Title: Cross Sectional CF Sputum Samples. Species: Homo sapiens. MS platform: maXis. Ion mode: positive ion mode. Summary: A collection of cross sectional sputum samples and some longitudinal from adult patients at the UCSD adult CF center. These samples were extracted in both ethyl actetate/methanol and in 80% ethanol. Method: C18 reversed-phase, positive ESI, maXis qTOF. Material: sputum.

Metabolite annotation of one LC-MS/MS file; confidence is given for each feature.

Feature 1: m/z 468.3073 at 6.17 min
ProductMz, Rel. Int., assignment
468.3093, 22.1, C22H47NO7P+ precursor
450.2949, 14.0, C22H45NO6P+ loss of H2O
299.1516, 9.0, 
285.2484, 10.1, 
260.0553, 9.0, 
251.0560, 10.2, 
236.1190, 10.6, 
228.0547, 12.7, C10H13O4P+•
184.0733, 100.0, 
176.0677, 8.8, 
163.0118, 11.8, 
159.1643, 11.3, 
136.0730, 10.2, 
124.9985, 28.8, 
120.8468, 11.5, 
105.1127, 9.5, 
104.1074, 37.3, C5H14NO+
86.0960, 10.2, C5H12N+
Level 3: LPC 14:0 | C22H46NO7P | [M+H]+.

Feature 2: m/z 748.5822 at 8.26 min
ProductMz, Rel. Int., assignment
746.6066, 10.0, 
606.5472, 11.2, C38H72NO4+
605.5502, 22.4, C39H73O4+
577.5151, 9.4, C37H69O4+
387.2817, 6.9, 
385.2687, 5.6, C18H42O6P+
361.2628, 5.6, 
313.2898, 6.7, C23H37+
267.2923, 5.5, 
195.0027, 8.3, 
185.0788, 12.9, 
184.0732, 100.0, 
176.0651, 8.9, 
164.0044, 6.6, 
142.9450, 5.7, 
135.0801, 5.8, C9H11O+
131.8443, 6.6, 
95.0867, 9.5, 
Level 3: PC 33:0 | C41H82NO8P | [M+H]+.

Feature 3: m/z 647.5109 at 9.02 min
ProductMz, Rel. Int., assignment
647.5204, 5.9, 
645.4749, 6.1, 
461.1735, 6.3, 
416.4439, 6.7, 
366.2057, 5.7, C16H33NO6P+
357.1439, 6.2, 
337.1038, 10.7, 
313.2766, 7.0, 
266.9710, 7.6, 
265.2880, 9.4, C19H37+
254.0228, 7.5, 
199.1268, 8.3, 
185.0774, 10.3, 
184.0744, 100.0, 
179.1039, 6.4, 
125.0013, 7.3, 
100.9604, 7.6, 
87.1136, 6.4, 
Lipid: SM 30:1;O2 (C35H71N2O6P, [M+H]+). Sum composition; the individual chains are not resolved.

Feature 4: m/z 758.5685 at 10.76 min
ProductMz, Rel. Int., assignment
758.5703, 12.6, C42H81NO8P+ precursor
506.9070, 9.8, 
493.0038, 14.7, 
429.1097, 10.3, 
396.9018, 10.4, 
358.0718, 11.8, 
339.2763, 8.8, 
299.0588, 10.9, 
266.8504, 8.7, 
245.0667, 9.5, 
226.9557, 11.0, 
217.0796, 10.7, 
208.0750, 10.1, C14H10NO+
194.0732, 8.5, 
185.0756, 24.0, 
184.0740, 100.0, 
165.0716, 11.4, 
146.9834, 12.5, C4H4O4P+
[M+H]+ of PC 34:2, C42H80NO8P.
